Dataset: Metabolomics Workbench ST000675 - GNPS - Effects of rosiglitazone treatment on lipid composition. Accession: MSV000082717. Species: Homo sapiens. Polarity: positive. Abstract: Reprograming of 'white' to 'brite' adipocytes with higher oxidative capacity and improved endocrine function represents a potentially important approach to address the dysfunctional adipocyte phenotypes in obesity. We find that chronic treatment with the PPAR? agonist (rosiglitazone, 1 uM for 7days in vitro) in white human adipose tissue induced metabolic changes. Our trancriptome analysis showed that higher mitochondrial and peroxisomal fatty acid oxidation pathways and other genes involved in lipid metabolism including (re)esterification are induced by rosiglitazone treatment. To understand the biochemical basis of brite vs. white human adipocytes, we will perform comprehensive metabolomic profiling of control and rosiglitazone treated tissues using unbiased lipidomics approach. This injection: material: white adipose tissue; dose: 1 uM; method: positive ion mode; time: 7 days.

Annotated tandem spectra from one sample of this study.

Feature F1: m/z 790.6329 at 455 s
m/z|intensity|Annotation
184.0736|54|C5H15NO4P+
185.0761|13|
186.0774|9|
605.5494|100|C39H73O4+
755.6046|3|
Call: Lipid: PC 36:0 (C44H88NO8P, [M+H]+).

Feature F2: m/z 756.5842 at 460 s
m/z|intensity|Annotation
337.2754|6|C21H37O3+
339.2919|4|C21H39O3+
365.3067|19|C23H41O3+
367.3241|8|
390.2728|2|
392.2951|8|
393.3405|4|C28H43N+•
418.3113|2|C22H45NO4P+
420.3246|3|C22H47NO4P+
455.3423|2|
488.3167|2|C25H47NO6P+
615.5713|12|C41H75O3+
738.5842|2|C43H81NO6P+ (H2O lost)
756.5891|100|C43H83NO7P+ precursor
Call: Lipid PE O-38:3 (C43H82NO7P, [M+H]+); chains and positions are not fixed.

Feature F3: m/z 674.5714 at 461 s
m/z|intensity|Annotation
199.1483|3|
313.2581|6|
325.2693|4|
327.2909|27|C20H39O3+
339.2878|3|
387.2903|16|C25H39O3+
389.3166|5|
429.3745|36|C29H49O2+
447.3785|5|
451.3796|4|
611.5313|7|
639.5358|40|C42H71O4+ (H2O + NH3 lost)
657.5454|100|C42H73O5+ (NH3 lost)
674.5740|57|C42H76NO5+ precursor
Call: Fragments are those of a diacylglycerol. Mass fits DG 17:0_22:5, C42H72O5, as [M+NH4]+.

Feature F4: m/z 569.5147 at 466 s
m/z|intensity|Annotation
239.2393|3|
240.2683|6|
241.2738|6|
257.2517|2|
285.2438|4|C17H33O3+
286.2473|3|
311.2592|42|C19H35O3+
312.2621|53|
313.2739|93|C19H37O3+
551.5031|100|C35H67O4+ (H2O lost)
552.5124|2|
Call: C35H69O5+; most likely C35H68O5 as [M+H]+. No structure assigned. Likely class: Glycerolipids.

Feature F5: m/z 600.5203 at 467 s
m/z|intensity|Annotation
183.1760|1|
211.2063|2|C14H27O+
239.2348|1|
327.2535|42|C19H35O4+
355.2842|35|C21H39O4+
383.3170|20|C23H43O4+
411.3446|1|
467.4108|2|C29H55O4+
495.4424|30|C31H59O4+
523.4733|13|C33H63O4+ (C2H7NO2 lost)
565.5113|3|
600.5195|100|C35H70NO6+ precursor
Call: Lipid: TG 32:0 (C35H66O6, [M+NH4]+). Sum composition; the individual chains are not resolved.

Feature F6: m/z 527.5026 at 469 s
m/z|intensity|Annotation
85.1005|9|C6H13+
85.1057|11|
109.1032|10|
211.2040|7|
285.2414|100|C17H33O3+
509.4936|98|C33H65O3+ (H2O lost)
527.5082|32|C33H67O4+ precursor
Call: Composition C33H67O4+; not identified further. Likely class: Glycerolipids.

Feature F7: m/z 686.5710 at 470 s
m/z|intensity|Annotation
271.2451|3|
293.2254|4|C22H29+
295.2392|3|
311.2343|7|
313.2575|5|
339.2875|37|
341.3044|61|C21H41O3+
385.2748|12|C25H37O3+
387.2908|5|C25H39O3+
430.3755|3|
651.5327|21|C43H71O4+ (H2O + NH3 lost)
668.5604|4|C43H74NO4+ (H2O lost)
669.5459|23|C43H73O5+ (NH3 lost)
686.5762|100|C43H76NO5+ precursor
Call: [M+NH4]+ of DG 40:6, C43H72O5 (rule-based lipid annotation). Sum composition; the individual chains are not resolved.

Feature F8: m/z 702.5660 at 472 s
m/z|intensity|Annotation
147.1202|2|
149.1357|1|
243.2118|2|C18H27+
261.2210|4|C18H29O+
263.2419|2|
381.2942|1|
405.2985|20|C25H41O4+
407.3140|33|C25H43O4+
597.4908|27|C39H65O4+
617.5110|5|C39H69O5+ (C4H7NO lost)
667.5379|2|
685.5375|11|C43H73O6+ (NH3 lost)
685.5812|1|
702.5657|100|C43H76NO6+ precursor
Call: C43H76NO6+; most likely C43H72O6 as [M+NH4]+. No structure assigned. Likely class: Glycerolipids.

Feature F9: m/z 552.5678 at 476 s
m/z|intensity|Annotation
121.1035|2|
161.1332|2|C12H17+
163.1508|2|
240.2746|5|
257.2274|2|
264.2680|6|C18H34N+
268.3014|23|C18H38N+
284.2915|6|
286.3146|3|
312.3271|3|C20H42NO+
516.5244|2|
534.5627|27|C36H72NO+ (H2O lost)
535.5468|2|C36H71O2+ (NH3 lost)
552.5690|100|C36H74NO2+ precursor
Call: C36H74NO2+; most likely C36H73NO2 as [M+H]+. No structure assigned.
Ranked candidates for C36H73NO2 [M+H]+: N-[(2S,3R)-3-hydroxyoctadecan-2-yl]octadecanamide, CCCCCCCCCCCCCCCCCC(=O)NC(C)C(O)CCCCCCCCCCCCCCC (0.30); N-(12-hydroxyoctadecyl)octadecanamide, CCCCCCCCCCCCCCCCCC(=O)NCCCCCCCCCCCC(O)CCCCCC (0.04); something else (0.66)

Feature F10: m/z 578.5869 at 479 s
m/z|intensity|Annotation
266.2846|62|C18H36N+
284.2951|10|C18H38NO+
312.3269|25|C20H42NO+
560.5764|67|C38H74NO+ (H2O lost)
578.5846|100|C38H76NO2+ precursor
Call: Composition C38H76NO2+; not identified further.
Ranked candidates for C38H75NO2 [M+H]+: N-[(E,2S,3R)-3-hydroxyoctadec-4-en-2-yl]icosanamide, CCCCCCCCCCCCCC=CC(O)C(C)NC(=O)CCCCCCCCCCCCCCCCCCC (0.30); N-[(E,2R)-1-hydroxyoctadec-4-en-2-yl]icosanamide, CCCCCCCCCCCCCC=CCC(CO)NC(=O)CCCCCCCCCCCCCCCCCCC (0.05); something else (0.65)

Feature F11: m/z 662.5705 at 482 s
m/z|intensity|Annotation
189.1637|2|
203.1791|7|C15H23+
269.2277|10|C20H29+
287.2382|18|C20H31O+
341.3063|100|C21H41O3+
361.2746|19|C23H37O3+
627.5341|36|C41H71O4+ (H2O + NH3 lost)
645.5449|39|C41H73O5+ (NH3 lost)
662.5709|64|C41H76NO5+ precursor
Call: Fragments are those of a diacylglycerol. Mass fits DG 18:0_20:4, C41H72O5, as [M+NH4]+. Double-bond positions are not determined.

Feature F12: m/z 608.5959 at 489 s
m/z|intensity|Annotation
236.2382|22|C16H30N+
238.2584|3|
250.2536|22|C17H32N+
254.2466|3|
254.2846|8|C17H36N+
264.2682|8|C18H34N+
268.2628|4|
337.2745|86|
560.5721|3|
572.5765|11|C39H74NO+ (2 H2O lost)
590.5875|100|C39H76NO2+ (H2O lost)
591.5281|7|
Call: C39H78NO3+; most likely C39H77NO3 as [M+H]+. No structure assigned. Likely class: Sphingolipids.

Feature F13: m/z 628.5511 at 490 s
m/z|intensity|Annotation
155.1439|2|
183.1755|3|
328.2945|4|
340.2933|3|
341.2977|2|
355.2865|10|C21H39O4+
383.3167|25|C23H43O4+
411.3481|94|C25H47O4+
439.3796|50|C27H51O4+
467.4100|18|C29H55O4+
495.4386|7|C31H59O4+
523.4707|3|
593.5426|30|
628.5510|100|C37H74NO6+ precursor
Call: Composition C37H74NO6+; not identified further. Likely class: Glycerolipids.

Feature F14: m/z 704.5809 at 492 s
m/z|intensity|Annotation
261.2215|4|C18H29O+
263.2375|2|C18H31O+
381.2970|1|
405.3001|17|C25H41O4+
407.3173|35|C25H43O4+
409.3326|23|C25H45O4+
433.3326|1|
487.3777|2|C31H51O4+
489.3987|1|
517.4286|2|C33H57O4+
599.5050|41|C39H67O4+
669.5444|3|C43H73O5+ (H2O + NH3 lost)
687.5569|17|C43H75O6+ (NH3 lost)
704.5835|100|C43H78NO6+ precursor
Call: [M+NH4]+ of TG 40:4, C43H74O6 (rule-based lipid annotation). Sum composition; the individual chains are not resolved.

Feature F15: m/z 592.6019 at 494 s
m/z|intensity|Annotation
252.2657|1|
266.2844|28|C18H36N+
280.3030|1|
284.2940|4|C18H38NO+
312.3265|1|
326.3420|10|C21H44NO+
574.5909|32|C39H76NO+ (H2O lost)
592.6019|100|C39H78NO2+ precursor
Call: Composition C39H78NO2+; not identified further. Likely class: Sphingolipids.

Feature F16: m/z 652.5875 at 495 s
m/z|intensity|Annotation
337.2745|11|C21H37O3+
339.2901|30|C21H39O3+
353.3056|25|C22H41O3+
355.3218|15|C22H43O3+
617.5511|100|C40H73O4+ (H2O + NH3 lost)
635.5685|6|
652.5859|37|C40H78NO5+ precursor
Call: DG 37:2, C40H74O5, [M+NH4]+; diacylglycerol by its class-specific fragments. Only the total of carbons and double bonds is known.

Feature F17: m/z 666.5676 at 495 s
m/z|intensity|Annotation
367.2841|30|C22H39O4+
369.0843|3|
369.3023|20|C22H41O4+
381.2997|4|C23H41O4+
393.3026|14|C24H41O4+
407.3217|18|
465.3961|2|C29H53O4+
479.4066|2|
547.4774|3|
561.4888|12|C36H65O4+
575.4972|7|
603.5254|3|
631.5602|15|
666.5649|100|C40H76NO6+ precursor
Call: Level 3: TG 37:2 | C40H72O6 | [M+NH4]+. Sum composition; the individual chains are not resolved.

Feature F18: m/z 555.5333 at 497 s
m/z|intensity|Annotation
57.0733|3|
257.2443|3|
285.2428|11|C17H33O3+
313.2730|81|C19H37O3+
537.5239|100|C35H69O3+ (H2O lost)
555.5342|31|C35H71O4+ precursor
Call: Composition C35H71O4+; not identified further. Likely class: Glycerolipids.

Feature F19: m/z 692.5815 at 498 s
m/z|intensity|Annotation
342.3070|3|
393.2985|8|C24H41O4+
395.3168|17|C24H43O4+
397.3360|4|
407.3141|14|C25H43O4+
421.3329|7|C26H45O4+
468.4109|3|
475.3739|3|
573.4875|8|C37H65O4+
587.5038|14|C38H67O4+
601.5165|6|C39H69O4+ (C3H9NO2 lost)
657.5704|5|C42H75NO4+•
675.5764|12|C42H77NO5+•
692.5806|100|C42H78NO6+ precursor
Call: Composition C42H78NO6+; not identified further. Likely class: Glycerolipids.

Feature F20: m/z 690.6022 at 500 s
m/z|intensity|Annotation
161.1339|4|C12H17+
297.2570|5|C22H33+
315.2703|13|C22H35O+
339.2906|3|C21H39O3+
341.3069|38|C21H41O3+
389.3069|29|C25H41O3+
417.2953|3|
445.3336|5|
467.4098|30|C29H55O4+
473.3639|6|
501.3952|5|
655.5648|39|C43H75O4+ (H2O + NH3 lost)
673.5766|52|C43H77O5+ (NH3 lost)
690.5958|100|
Call: Fragments are those of a diacylglycerol. Mass fits DG 18:0_22:4, C43H76O5, as [M+NH4]+. Chain lengths come from the fragments; sn-positions and double-bond positions are open.

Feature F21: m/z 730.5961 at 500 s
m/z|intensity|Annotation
381.2996|3|C23H41O4+
383.3076|3|
407.3156|6|C25H43O4+
409.3334|4|C25H45O4+
433.3313|11|C27H45O4+
435.3483|13|C27H47O4+
515.4117|2|C33H55O4+
519.4433|5|C33H59O4+
597.4839|9|
625.5205|8|C41H69O4+
645.5495|2|
695.5848|2|C45H77NO4+•
713.5704|15|C45H77O6+ (NH3 lost)
730.5967|100|C45H80NO6+ precursor
Call: triacylglycerol; TG 42:5; C45H76O6; [M+NH4]+.

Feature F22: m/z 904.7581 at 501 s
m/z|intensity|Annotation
277.2160|5|C18H29O2+
489.3582|7|C30H49O5+
491.3751|4|C30H51O5+
575.5028|30|C37H67O4+
587.4675|15|C37H63O5+
589.4835|19|C37H65O5+
613.4823|33|
615.4984|11|C39H67O5+
631.4933|5|C39H67O6+
745.5963|32|C46H81O7+
851.7136|12|C55H95O6+ (2 H2O + NH3 lost)
869.7231|52|C55H97O7+ (H2O + NH3 lost)
887.7313|7|C55H99O8+ (NH3 lost)
904.7596|100|C55H102NO8+ precursor
Call: C55H102NO8+; most likely C55H98O8 as [M+NH4]+. No structure assigned. Likely class: Glycerolipids.

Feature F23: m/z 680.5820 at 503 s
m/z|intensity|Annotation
381.3009|100|C23H41O4+
383.3165|51|C23H43O4+
407.3169|51|C25H43O4+
409.3322|61|C25H45O4+
435.3489|16|C27H47O4+
463.3795|13|C29H51O4+
465.3942|6|C29H53O4+
491.4103|14|C31H55O4+
493.4259|9|C31H57O4+
519.4424|9|C33H59O4+
547.4737|19|C35H63O4+
575.5039|97|C37H67O4+
603.5353|18|C39H71O4+ (C2H7NO2 lost)
680.5801|88|C41H78NO6+ precursor
Call: triacylglycerol; TG 38:2; C41H74O6; [M+NH4]+. Only the total of carbons and double bonds is known.

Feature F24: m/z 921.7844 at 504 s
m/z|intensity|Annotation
492.3770|12|
575.5024|50|
576.5059|100|
589.4810|17|
590.4852|39|
613.4816|36|C34H65N2O7+
614.4849|79|
630.4800|16|
745.5963|12|
746.5991|48|
852.7133|19|C50H96N2O8+•
870.7233|80|
886.7186|21|
904.7299|11|
Call: Composition C55H105N2O8+; not identified further. This ion alone may not settle the call.

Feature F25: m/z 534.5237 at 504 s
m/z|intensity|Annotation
81.0736|1|
252.2681|3|C17H34N+
264.2692|23|C18H34N+
265.2533|1|C18H33O+
270.2789|1|C17H36NO+
282.2811|3|C18H36NO+
294.2801|6|C19H36NO+
397.0590|1|
439.1227|1|
504.5133|1|
516.5115|27|C35H66NO+ (H2O lost)
517.2319|1|
517.4093|2|
534.5236|100|C35H68NO2+ precursor
Call: ceramide; Cer 18:1;O2/17:0; C35H69NO3; [M+H-H2O]+.

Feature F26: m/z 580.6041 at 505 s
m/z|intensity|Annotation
57.0743|1|
240.2707|4|C16H34N+
258.2814|1|
268.3001|26|C18H38N+
286.3105|4|C18H40NO+
312.3269|9|C20H42NO+
339.2859|1|
340.2876|2|
340.3572|2|C22H46NO+
562.5942|30|C38H76NO+ (H2O lost)
563.5695|3|
578.7502|2|
580.6016|100|C38H78NO2+ precursor
Call: Level 3: related to Cer 38:0;O2, with -O (-15.9949 Da). That gives C38H77NO2 ([M+H]+). The formula is firmer than the structure.

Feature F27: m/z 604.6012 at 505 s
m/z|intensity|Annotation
224.2378|1|
236.2377|13|C16H30N+
238.2543|2|C16H32N+
250.2531|1|
252.2671|2|
254.2481|2|C16H32NO+
264.2693|38|C18H34N+
282.2800|5|C18H36NO+
574.5848|2|
586.5921|17|C40H76NO+ (H2O lost)
604.6024|100|C40H78NO2+ precursor
Call: Composition C40H78NO2+; not identified further. Likely class: Sphingolipids.

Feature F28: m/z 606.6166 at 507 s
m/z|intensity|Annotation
266.2850|44|C18H36N+
284.2962|7|C18H38NO+
340.3587|18|C22H46NO+
588.6083|53|C40H78NO+ (H2O lost)
606.6178|100|C40H80NO2+ precursor
Call: Composition C40H80NO2+; not identified further. Likely class: Sphingolipids.

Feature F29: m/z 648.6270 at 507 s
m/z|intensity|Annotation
250.2538|5|C17H32N+
262.2539|47|C18H32N+
264.2695|11|C18H34N+
280.2649|8|C18H34NO+
337.2741|4|
600.6073|4|C41H78NO+ (CH4O2 lost)
612.6078|15|C42H78NO+ (2 H2O lost)
630.6177|100|C42H80NO2+ (H2O lost)
648.6284|24|C42H82NO3+ precursor
Call: Composition C42H82NO3+; not identified further. Likely class: Sphingolipids.

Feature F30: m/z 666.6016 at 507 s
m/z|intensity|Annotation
337.2745|6|C21H37O3+
339.2905|25|C21H39O3+
341.3050|2|
367.3221|25|C23H43O3+
369.3379|8|C23H45O3+
631.5665|100|C41H75O4+ (H2O + NH3 lost)
649.5766|6|C41H77O5+ (NH3 lost)
666.6041|25|C41H80NO5+ precursor
Call: [M+NH4]+ of DG 18:1_20:1, C41H76O5 (rule-based lipid annotation).

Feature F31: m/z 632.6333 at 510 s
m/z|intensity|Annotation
266.2845|38|C18H36N+
284.2960|7|C18H38NO+
349.3481|1|
366.3748|3|C24H48NO+
614.6234|53|C42H80NO+ (H2O lost)
632.6322|100|C42H82NO2+ precursor
Call: Composition C42H82NO2+; not identified further.

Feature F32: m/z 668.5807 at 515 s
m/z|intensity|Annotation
369.3009|24|C22H41O4+
381.3037|5|
383.3178|10|C23H43O4+
395.3154|37|C24H43O4+
397.3300|9|C24H45O4+
409.3314|22|C25H45O4+
423.3470|7|C26H47O4+
549.4926|10|
563.5030|34|C36H67O4+
577.5170|9|C37H69O4+ (C3H9NO2 lost)
633.5803|6|
650.6397|6|
651.3414|6|
668.5796|100|C40H78NO6+ precursor
Call: Composition C40H78NO6+; not identified further. Likely class: Glycerolipids.

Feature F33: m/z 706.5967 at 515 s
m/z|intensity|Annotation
383.3164|3|C23H43O4+
407.3165|32|C25H43O4+
409.3322|31|C25H45O4+
411.3491|6|C25H47O4+
433.3315|9|C27H45O4+
435.3513|2|
489.3955|6|C31H53O4+
519.4430|10|C33H59O4+
521.4561|4|C33H61O4+
547.4686|4|
573.4877|6|C37H65O4+
601.5198|36|C39H69O4+
689.5732|7|C43H77O6+ (NH3 lost)
706.5983|100|C43H80NO6+ precursor
Call: Level 3: TG 40:3 | C43H76O6 | [M+NH4]+.
